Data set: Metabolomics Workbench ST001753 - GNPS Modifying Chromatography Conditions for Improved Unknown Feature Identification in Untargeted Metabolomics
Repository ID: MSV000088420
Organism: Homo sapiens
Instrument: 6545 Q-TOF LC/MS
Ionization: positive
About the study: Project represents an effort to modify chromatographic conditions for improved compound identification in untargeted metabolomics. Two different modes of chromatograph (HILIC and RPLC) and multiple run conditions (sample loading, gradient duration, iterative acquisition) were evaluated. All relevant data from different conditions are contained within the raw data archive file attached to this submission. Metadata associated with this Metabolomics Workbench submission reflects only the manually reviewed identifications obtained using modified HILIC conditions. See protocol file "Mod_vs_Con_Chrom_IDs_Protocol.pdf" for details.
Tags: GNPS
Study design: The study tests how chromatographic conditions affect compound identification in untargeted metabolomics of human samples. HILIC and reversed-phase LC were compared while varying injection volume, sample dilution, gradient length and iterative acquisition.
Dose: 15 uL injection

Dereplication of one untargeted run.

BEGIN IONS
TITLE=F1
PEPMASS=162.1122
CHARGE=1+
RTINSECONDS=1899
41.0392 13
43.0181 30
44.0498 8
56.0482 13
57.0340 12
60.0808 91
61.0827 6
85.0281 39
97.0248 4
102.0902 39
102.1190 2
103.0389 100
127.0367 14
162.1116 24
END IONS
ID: Composition C7H16NO3+; not identified further. Likely class: Organonitrogen compounds. Confidence 1.00.
Assigned peaks: 41.0392 C3H5+ | 43.0181 C2H3O+ | 44.0498 C2H6N+ | 57.0340 C3H5O+ | 60.0808 C3H10N+ | 85.0281 C4H5O2+ | 102.0902 C5H12NO+ | 103.0389 C4H7O3+ | 162.1116 precursor

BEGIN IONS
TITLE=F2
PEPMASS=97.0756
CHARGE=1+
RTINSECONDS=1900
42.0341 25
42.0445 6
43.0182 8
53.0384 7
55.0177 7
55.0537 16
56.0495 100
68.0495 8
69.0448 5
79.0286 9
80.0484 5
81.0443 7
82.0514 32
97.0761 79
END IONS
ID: Composition C5H9N2+; not identified further. Confidence 1.00.
Assigned peaks: 42.0341 C2H4N+ | 53.0384 C4H5+ | 55.0537 C4H7+ | 56.0495 C3H6N+ | 68.0495 C4H6N+ | 69.0448 C3H5N2+ | 80.0484 C5H6N+ | 81.0443 C4H5N2+ | 97.0761 precursor

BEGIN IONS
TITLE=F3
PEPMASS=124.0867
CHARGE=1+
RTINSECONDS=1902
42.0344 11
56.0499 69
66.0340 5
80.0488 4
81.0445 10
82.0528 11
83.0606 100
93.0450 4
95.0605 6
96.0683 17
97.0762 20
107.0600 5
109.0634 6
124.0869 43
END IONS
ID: Composition C6H10N3+; not identified further. Confidence 1.00.
Assigned peaks: 42.0344 C2H4N+ | 56.0499 C3H6N+ | 66.0340 C4H4N+ | 80.0488 C5H6N+ | 81.0445 C4H5N2+ | 83.0606 C4H7N2+ | 95.0605 C5H7N2+ | 97.0762 C5H9N2+ | 107.0600 C6H7N2+ | 124.0869 precursor

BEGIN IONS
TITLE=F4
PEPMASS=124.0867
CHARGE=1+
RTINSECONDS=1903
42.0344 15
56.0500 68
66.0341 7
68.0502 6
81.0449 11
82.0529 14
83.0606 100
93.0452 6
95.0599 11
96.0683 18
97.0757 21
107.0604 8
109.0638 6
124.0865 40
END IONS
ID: Composition C6H10N3+; not identified further. Confidence 1.00.
Assigned peaks: 42.0344 C2H4N+ | 56.0500 C3H6N+ | 66.0341 C4H4N+ | 68.0502 C4H6N+ | 81.0449 C4H5N2+ | 83.0606 C4H7N2+ | 93.0452 C5H5N2+ | 95.0599 C5H7N2+ | 97.0757 C5H9N2+ | 107.0604 C6H7N2+ | 124.0865 precursor

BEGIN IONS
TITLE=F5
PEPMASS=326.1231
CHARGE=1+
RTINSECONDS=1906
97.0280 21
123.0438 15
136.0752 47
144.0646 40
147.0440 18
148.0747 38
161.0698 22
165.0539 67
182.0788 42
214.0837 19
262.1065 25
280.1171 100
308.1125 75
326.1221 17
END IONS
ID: Composition C15H20NO7+; not identified further. Likely class: Carboxylic acids and derivatives. Confidence 1.00.
Assigned peaks: 97.0280 C5H5O2+ | 123.0438 C7H7O2+ | 136.0752 C8H10NO+ | 144.0646 C6H10NO3+ | 147.0440 C9H7O2+ | 148.0747 C9H10NO+ | 165.0539 C9H9O3+ | 214.0837 C10H14O5+• | 262.1065 C14H16NO4+ | 280.1171 C14H18NO5+ | 308.1125 C15H18NO6+ | 326.1221 precursor

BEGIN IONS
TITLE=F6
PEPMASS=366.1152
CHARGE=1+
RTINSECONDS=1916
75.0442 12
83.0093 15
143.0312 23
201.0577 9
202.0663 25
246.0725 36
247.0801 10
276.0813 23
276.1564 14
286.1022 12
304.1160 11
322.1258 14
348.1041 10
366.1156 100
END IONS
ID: Ion C15H21NNaO8+, likely [M+Na]+ of C15H21NO8; structure open. Likely class: Carboxylic acids and derivatives. Confidence 0.97.
Ranked candidates for C15H21NO8 [M+Na]+: O=CC(NC(Cc1ccc(O)cc1)C(=O)O)C(O)C(O)C(O)CO (in silico) 0.18 | N-Fructosyl tyrosine, O=C(O)C(Cc1ccc(O)cc1)NCC1(O)OC(CO)C(O)C1O 0.03 | O=C(O)C(Cc1ccc(O)cc1)N=CC(O)C(O)C(O)C(O)CO (in silico) 0.03 | other 0.76
Assigned peaks: 75.0442 C3H7O2+ | 83.0093 C2H4NaO2+ | 143.0312 C4H8NaO4+ | 246.0725 C11H13NNaO4+ | 304.1160 C14H19NNaO5+ | 322.1258 C14H21NNaO6+ | 348.1041 C15H19NNaO7+ | 366.1156 precursor

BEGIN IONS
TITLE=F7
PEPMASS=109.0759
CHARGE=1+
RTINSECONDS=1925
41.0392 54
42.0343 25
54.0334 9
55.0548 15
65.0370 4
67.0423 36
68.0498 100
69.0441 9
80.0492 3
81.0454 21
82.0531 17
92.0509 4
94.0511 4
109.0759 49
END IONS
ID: Composition C6H9N2+; not identified further. Confidence 1.00.
Assigned peaks: 41.0392 C3H5+ | 42.0343 C2H4N+ | 54.0334 C3H4N+ | 55.0548 C4H7+ | 68.0498 C4H6N+ | 81.0454 C4H5N2+ | 109.0759 precursor

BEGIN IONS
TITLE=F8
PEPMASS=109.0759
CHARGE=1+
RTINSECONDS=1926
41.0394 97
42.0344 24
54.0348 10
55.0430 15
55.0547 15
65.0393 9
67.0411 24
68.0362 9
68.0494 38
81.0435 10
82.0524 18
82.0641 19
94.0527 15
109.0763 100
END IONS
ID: Composition C6H9N2+; not identified further. Confidence 1.00.
Assigned peaks: 41.0394 C3H5+ | 42.0344 C2H4N+ | 54.0348 C3H4N+ | 55.0547 C4H7+ | 65.0393 C5H5+ | 68.0494 C4H6N+ | 81.0435 C4H5N2+ | 82.0641 C5H8N+ | 94.0527 C5H6N2+• | 109.0763 precursor

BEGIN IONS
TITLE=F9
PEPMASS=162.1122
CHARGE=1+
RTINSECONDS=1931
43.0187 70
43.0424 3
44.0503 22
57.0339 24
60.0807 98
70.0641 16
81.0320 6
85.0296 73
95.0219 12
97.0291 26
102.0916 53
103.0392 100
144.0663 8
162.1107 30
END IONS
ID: Composition C7H16NO3+; not identified further. Likely class: Organonitrogen compounds. Confidence 1.00.
Assigned peaks: 43.0187 C2H3O+ | 44.0503 C2H6N+ | 57.0339 C3H5O+ | 60.0807 C3H10N+ | 70.0641 C4H8N+ | 102.0916 C5H12NO+ | 103.0392 C4H7O3+ | 162.1107 precursor

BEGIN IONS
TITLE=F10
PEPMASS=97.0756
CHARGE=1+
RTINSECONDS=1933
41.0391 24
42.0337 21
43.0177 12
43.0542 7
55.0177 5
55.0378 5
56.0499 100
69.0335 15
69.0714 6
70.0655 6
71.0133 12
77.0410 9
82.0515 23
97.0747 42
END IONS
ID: Composition C5H9N2+; not identified further. Likely class: Azoles. Confidence 1.00.
Assigned peaks: 41.0391 C3H5+ | 42.0337 C2H4N+ | 43.0542 C3H7+ | 56.0499 C3H6N+ | 70.0655 C4H8N+

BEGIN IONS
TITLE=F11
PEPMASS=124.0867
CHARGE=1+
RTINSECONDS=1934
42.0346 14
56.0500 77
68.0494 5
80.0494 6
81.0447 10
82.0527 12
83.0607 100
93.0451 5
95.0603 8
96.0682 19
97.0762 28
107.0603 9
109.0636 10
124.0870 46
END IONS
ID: Composition C6H10N3+; not identified further. Confidence 1.00.
Assigned peaks: 42.0346 C2H4N+ | 56.0500 C3H6N+ | 68.0494 C4H6N+ | 80.0494 C5H6N+ | 81.0447 C4H5N2+ | 83.0607 C4H7N2+ | 93.0451 C5H5N2+ | 95.0603 C5H7N2+ | 97.0762 C5H9N2+ | 107.0603 C6H7N2+ | 124.0870 precursor

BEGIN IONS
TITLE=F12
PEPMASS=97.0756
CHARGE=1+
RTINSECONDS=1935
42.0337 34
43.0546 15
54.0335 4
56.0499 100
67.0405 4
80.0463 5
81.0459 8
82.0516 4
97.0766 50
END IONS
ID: Ion formula probably C5H9N2+. Confidence 0.67.
Assigned peaks: 42.0337 C2H4N+ | 43.0546 C3H7+ | 54.0335 C3H4N+ | 56.0499 C3H6N+ | 97.0766 precursor

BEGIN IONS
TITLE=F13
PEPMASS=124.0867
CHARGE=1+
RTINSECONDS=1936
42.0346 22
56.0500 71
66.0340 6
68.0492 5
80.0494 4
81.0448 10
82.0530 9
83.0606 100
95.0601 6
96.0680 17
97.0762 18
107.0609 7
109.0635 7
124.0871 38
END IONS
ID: Composition C6H10N3+; not identified further. Confidence 1.00.
Assigned peaks: 42.0346 C2H4N+ | 56.0500 C3H6N+ | 66.0340 C4H4N+ | 68.0492 C4H6N+ | 80.0494 C5H6N+ | 81.0448 C4H5N2+ | 83.0606 C4H7N2+ | 95.0601 C5H7N2+ | 97.0762 C5H9N2+ | 107.0609 C6H7N2+ | 124.0871 precursor

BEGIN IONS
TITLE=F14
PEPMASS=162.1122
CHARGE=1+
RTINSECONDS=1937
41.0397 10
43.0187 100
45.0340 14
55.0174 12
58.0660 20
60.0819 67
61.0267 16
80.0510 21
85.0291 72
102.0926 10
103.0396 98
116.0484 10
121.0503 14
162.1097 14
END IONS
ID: Composition C7H16NO3+; not identified further. Confidence 0.99.
Assigned peaks: 41.0397 C3H5+ | 43.0187 C2H3O+ | 45.0340 C2H5O+ | 55.0174 C3H3O+ | 58.0660 C3H8N+ | 85.0291 C4H5O2+ | 103.0396 C4H7O3+

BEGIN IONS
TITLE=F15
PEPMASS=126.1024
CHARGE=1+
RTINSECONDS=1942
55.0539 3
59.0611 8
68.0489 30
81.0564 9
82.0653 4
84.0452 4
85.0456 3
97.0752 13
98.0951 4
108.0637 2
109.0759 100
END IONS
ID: Ion C6H12N3+, likely [M+H]+ of C6H11N3; structure open. Likely class: Organonitrogen compounds. Confidence 0.98.
Assigned peaks: 59.0611 C2H7N2+ | 68.0489 C4H6N+ | 82.0653 C5H8N+ | 97.0752 C5H9N2+ | 109.0759 C6H9N2+

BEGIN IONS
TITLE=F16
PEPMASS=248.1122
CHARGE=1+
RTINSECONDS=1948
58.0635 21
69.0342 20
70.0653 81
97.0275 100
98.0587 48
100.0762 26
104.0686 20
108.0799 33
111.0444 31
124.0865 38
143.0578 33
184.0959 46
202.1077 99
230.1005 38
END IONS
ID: Composition C10H18NO6+; not identified further. Confidence 0.98.
Ranked candidates for C10H19NO7 [M+H-H2O]+: CCC(NCC(=O)C(O)C(O)C(O)CO)C(=O)O 0.15 | CCC(NCC1(O)OC(CO)C(O)C1O)C(=O)O (in silico) 0.05 | CCC(NCC1(O)OCC(O)C(O)C1O)C(=O)O (in silico) 0.05 | other 0.75
Assigned peaks: 69.0342 C4H5O+ | 70.0653 C4H8N+ | 97.0275 C5H5O2+ | 100.0762 C5H10NO+ | 108.0799 C7H10N+ | 111.0444 C6H7O2+ | 184.0959 C9H14NO3+ | 202.1077 C9H16NO4+ | 230.1005 C10H16NO5+

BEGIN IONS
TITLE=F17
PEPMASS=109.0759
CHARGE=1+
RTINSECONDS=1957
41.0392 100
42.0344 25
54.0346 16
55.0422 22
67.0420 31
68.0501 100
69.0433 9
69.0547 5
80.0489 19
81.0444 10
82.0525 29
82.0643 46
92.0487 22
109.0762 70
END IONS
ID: Composition C6H9N2+; not identified further. Confidence 1.00.
Assigned peaks: 41.0392 C3H5+ | 42.0344 C2H4N+ | 54.0346 C3H4N+ | 68.0501 C4H6N+ | 80.0489 C5H6N+ | 81.0444 C4H5N2+ | 82.0643 C5H8N+ | 92.0487 C6H6N+ | 109.0762 precursor

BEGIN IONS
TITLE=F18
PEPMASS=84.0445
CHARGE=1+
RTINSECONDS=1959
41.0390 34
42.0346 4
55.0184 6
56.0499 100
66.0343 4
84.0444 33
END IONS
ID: Composition C4H6NO+; not identified further. Confidence 1.00.
Assigned peaks: 41.0390 C3H5+ | 55.0184 C3H3O+ | 56.0499 C3H6N+ | 84.0444 precursor

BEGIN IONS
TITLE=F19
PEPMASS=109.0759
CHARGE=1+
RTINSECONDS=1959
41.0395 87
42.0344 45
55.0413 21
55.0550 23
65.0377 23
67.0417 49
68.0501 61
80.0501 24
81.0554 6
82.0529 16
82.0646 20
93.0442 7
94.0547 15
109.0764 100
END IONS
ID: Composition C6H9N2+; not identified further. Confidence 1.00.
Assigned peaks: 41.0395 C3H5+ | 42.0344 C2H4N+ | 55.0550 C4H7+ | 65.0377 C5H5+ | 68.0501 C4H6N+ | 80.0501 C5H6N+ | 82.0646 C5H8N+ | 93.0442 C5H5N2+ | 109.0764 precursor

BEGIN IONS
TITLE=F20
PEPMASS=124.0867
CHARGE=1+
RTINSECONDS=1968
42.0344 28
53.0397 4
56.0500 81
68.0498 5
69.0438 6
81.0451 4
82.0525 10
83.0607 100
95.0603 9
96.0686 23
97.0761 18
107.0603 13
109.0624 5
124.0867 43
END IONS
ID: Composition C6H10N3+; not identified further. Confidence 1.00.
Assigned peaks: 42.0344 C2H4N+ | 56.0500 C3H6N+ | 68.0498 C4H6N+ | 69.0438 C3H5N2+ | 83.0607 C4H7N2+ | 95.0603 C5H7N2+ | 97.0761 C5H9N2+ | 107.0603 C6H7N2+ | 124.0867 precursor

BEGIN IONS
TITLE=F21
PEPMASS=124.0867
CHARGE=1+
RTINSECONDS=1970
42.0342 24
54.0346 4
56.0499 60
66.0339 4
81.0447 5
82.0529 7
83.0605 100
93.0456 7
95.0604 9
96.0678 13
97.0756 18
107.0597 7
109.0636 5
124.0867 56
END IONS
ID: Composition C6H10N3+; not identified further. Confidence 1.00.
Assigned peaks: 42.0342 C2H4N+ | 54.0346 C3H4N+ | 56.0499 C3H6N+ | 81.0447 C4H5N2+ | 83.0605 C4H7N2+ | 93.0456 C5H5N2+ | 95.0604 C5H7N2+ | 97.0756 C5H9N2+ | 107.0597 C6H7N2+ | 124.0867 precursor

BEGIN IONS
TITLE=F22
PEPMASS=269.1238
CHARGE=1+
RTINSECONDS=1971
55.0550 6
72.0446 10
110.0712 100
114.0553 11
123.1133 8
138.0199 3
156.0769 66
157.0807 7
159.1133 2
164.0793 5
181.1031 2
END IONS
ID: Putatively N-Acetyl-L-carnosine (C11H16N4O4, [M+H]+): C(Cc1cnc[nH]1)(NC(=O)CCNC(C)=O)C(=O)O. (Organic acids and derivatives > Peptidomimetics).
Assigned peaks: 72.0446 C3H6NO+ | 110.0712 C5H8N3+ histidine immonium | 114.0553 C5H8NO2+ | 156.0769 C6H10N3O2+

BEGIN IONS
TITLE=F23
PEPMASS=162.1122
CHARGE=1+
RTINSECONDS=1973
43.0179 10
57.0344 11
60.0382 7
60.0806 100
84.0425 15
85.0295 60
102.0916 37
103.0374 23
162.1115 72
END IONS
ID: Composition C7H16NO3+; not identified further. Likely class: Organonitrogen compounds. Confidence 1.00.
Assigned peaks: 43.0179 C2H3O+ | 57.0344 C3H5O+ | 60.0806 C3H10N+ | 102.0916 C5H12NO+ | 162.1115 precursor

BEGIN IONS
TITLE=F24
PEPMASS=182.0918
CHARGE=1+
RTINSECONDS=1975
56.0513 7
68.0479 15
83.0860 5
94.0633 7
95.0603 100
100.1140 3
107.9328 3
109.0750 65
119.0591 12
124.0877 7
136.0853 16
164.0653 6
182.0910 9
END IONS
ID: Ion C8H12N3O2+, likely [M+H]+ of C8H11N3O2; structure open. Likely class: Carboxylic acids and derivatives. Confidence 0.96.
Ranked candidates for C8H11N3O2 [M+H]+: CC1NC(C(=O)O)Cc2[nH]cnc21 0.36 | CC1(C(=O)O)Cc2nc[nH]c2CN1 0.10 | CC1(C(=O)O)NCCc2[nH]cnc21 0.04 | Cn1cnc2c1CC(C(=O)O)NC2 0.03 | other 0.47
Assigned peaks: 83.0860 C6H11+ | 95.0603 C5H7N2+ | 109.0750 C6H9N2+ | 119.0591 C7H7N2+ | 124.0877 C6H10N3+ | 182.0910 precursor

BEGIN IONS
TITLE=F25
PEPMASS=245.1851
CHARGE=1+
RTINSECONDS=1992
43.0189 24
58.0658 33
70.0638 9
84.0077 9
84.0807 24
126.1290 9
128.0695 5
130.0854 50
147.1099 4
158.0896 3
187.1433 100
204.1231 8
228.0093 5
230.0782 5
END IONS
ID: Ion C12H25N2O3+, likely [M+H]+ of C12H24N2O3; structure open. Likely class: Carboxylic acids and derivatives. Confidence 0.96.
Ranked candidates for C12H24N2O3 [M+H]+: CC(=O)CC(C)(C)NCCCCC(N)C(=O)O (in silico) 0.13 | other 0.87
Assigned peaks: 43.0189 C2H3O+ | 58.0658 C3H8N+ | 84.0077 C3H2NO2+ | 84.0807 C5H10N+ | 128.0695 C6H10NO2+ | 130.0854 C6H12NO2+ | 187.1433 C9H19N2O2+

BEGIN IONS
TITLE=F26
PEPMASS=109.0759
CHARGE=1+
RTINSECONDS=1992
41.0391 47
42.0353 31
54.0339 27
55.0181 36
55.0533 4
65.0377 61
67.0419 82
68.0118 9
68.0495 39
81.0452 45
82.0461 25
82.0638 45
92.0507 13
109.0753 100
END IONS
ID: Composition C6H9N2+; not identified further. Confidence 1.00.
Assigned peaks: 41.0391 C3H5+ | 54.0339 C3H4N+ | 55.0533 C4H7+ | 65.0377 C5H5+ | 68.0495 C4H6N+ | 81.0452 C4H5N2+ | 109.0753 precursor

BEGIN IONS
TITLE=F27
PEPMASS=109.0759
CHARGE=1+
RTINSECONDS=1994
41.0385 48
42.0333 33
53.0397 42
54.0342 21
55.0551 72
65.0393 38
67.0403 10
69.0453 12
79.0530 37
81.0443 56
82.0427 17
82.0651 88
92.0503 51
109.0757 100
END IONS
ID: Ion C6H9N2+, likely [M+H]+ of C6H8N2; structure open. Likely class: Azoles. Confidence 0.98.
Assigned peaks: 41.0385 C3H5+ | 42.0333 C2H4N+ | 53.0397 C4H5+ | 54.0342 C3H4N+ | 55.0551 C4H7+ | 65.0393 C5H5+ | 69.0453 C3H5N2+ | 81.0443 C4H5N2+ | 82.0651 C5H8N+ | 92.0503 C6H6N+ | 109.0757 precursor

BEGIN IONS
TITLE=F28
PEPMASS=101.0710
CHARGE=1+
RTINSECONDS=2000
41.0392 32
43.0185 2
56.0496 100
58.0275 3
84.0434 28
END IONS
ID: Composition C4H9N2O+; not identified further. Confidence 1.00.
Assigned peaks: 41.0392 C3H5+ | 56.0496 C3H6N+ | 84.0434 C4H6NO+

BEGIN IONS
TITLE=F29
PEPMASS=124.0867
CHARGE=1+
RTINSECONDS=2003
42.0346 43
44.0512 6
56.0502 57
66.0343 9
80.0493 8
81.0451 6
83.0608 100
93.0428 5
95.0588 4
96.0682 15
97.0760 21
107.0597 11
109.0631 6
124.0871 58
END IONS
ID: Composition C6H10N3+; not identified further. Confidence 1.00.
Assigned peaks: 42.0346 C2H4N+ | 56.0502 C3H6N+ | 66.0343 C4H4N+ | 80.0493 C5H6N+ | 81.0451 C4H5N2+ | 83.0608 C4H7N2+ | 97.0760 C5H9N2+ | 107.0597 C6H7N2+ | 124.0871 precursor

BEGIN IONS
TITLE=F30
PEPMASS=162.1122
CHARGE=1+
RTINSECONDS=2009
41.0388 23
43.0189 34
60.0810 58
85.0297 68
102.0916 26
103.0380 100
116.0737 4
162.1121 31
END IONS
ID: Composition C7H16NO3+; not identified further. Likely class: Organonitrogen compounds. Confidence 1.00.
Assigned peaks: 41.0388 C3H5+ | 43.0189 C2H3O+ | 60.0810 C3H10N+ | 102.0916 C5H12NO+ | 103.0380 C4H7O3+ | 162.1121 precursor

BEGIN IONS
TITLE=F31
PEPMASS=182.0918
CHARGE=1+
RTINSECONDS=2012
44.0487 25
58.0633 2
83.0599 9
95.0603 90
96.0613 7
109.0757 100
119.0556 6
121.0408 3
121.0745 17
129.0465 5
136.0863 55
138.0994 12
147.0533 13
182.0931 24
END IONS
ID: Ion C8H12N3O2+, likely [M+H]+ of C8H11N3O2; structure open. Likely class: Carboxylic acids and derivatives. Confidence 0.96.
Ranked candidates for C8H11N3O2 [M+H]+: CC1NC(C(=O)O)Cc2[nH]cnc21 0.36 | CC1(C(=O)O)Cc2nc[nH]c2CN1 0.10 | CC1(C(=O)O)NCCc2[nH]cnc21 0.04 | Cn1cnc2c1CC(C(=O)O)NC2 0.03 | other 0.47
Assigned peaks: 44.0487 C2H6N+ | 83.0599 C4H7N2+ | 95.0603 C5H7N2+ | 109.0757 C6H9N2+ | 136.0863 C7H10N3+ | 182.0931 precursor

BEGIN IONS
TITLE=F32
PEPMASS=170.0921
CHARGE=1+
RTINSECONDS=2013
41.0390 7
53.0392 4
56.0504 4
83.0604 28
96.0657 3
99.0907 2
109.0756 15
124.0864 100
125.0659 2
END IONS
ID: Level 2: 1-Methyl-L-histidine | C7H11N3O2 | [M+H]+ | Cn1cnc(CC(N)C(=O)O)c1 Alternative with the same formula: alpha-Methylhistidine (CC(N)(Cc1c[nH]cn1)C(=O)O). Compound class: Organic acids and derivatives / Carboxylic acids and derivatives.
Assigned peaks: 56.0504 C3H6N+ | 83.0604 C4H7N2+ | 109.0756 C6H9N2+ | 124.0864 C6H10N3+

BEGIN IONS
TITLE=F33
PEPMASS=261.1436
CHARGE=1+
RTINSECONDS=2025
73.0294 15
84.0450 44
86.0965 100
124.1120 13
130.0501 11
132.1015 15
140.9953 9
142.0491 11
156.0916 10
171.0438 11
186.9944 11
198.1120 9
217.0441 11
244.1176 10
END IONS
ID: C11H20N2O5, [M+H]+: gamma-Glutamylleucine or an isomer (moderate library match). CC(C)CC(NC(=O)CCC(N)C(=O)O)C(=O)O. (Organic acids and derivatives / Carboxylic acids and derivatives).
Assigned peaks: 84.0450 C4H6NO+ | 86.0965 C5H12N+ | 130.0501 C5H8NO3+ | 132.1015 C6H14NO2+ | 142.0491 C6H8NO3+ | 198.1120 C10H16NO3+ | 244.1176 C11H18NO5+
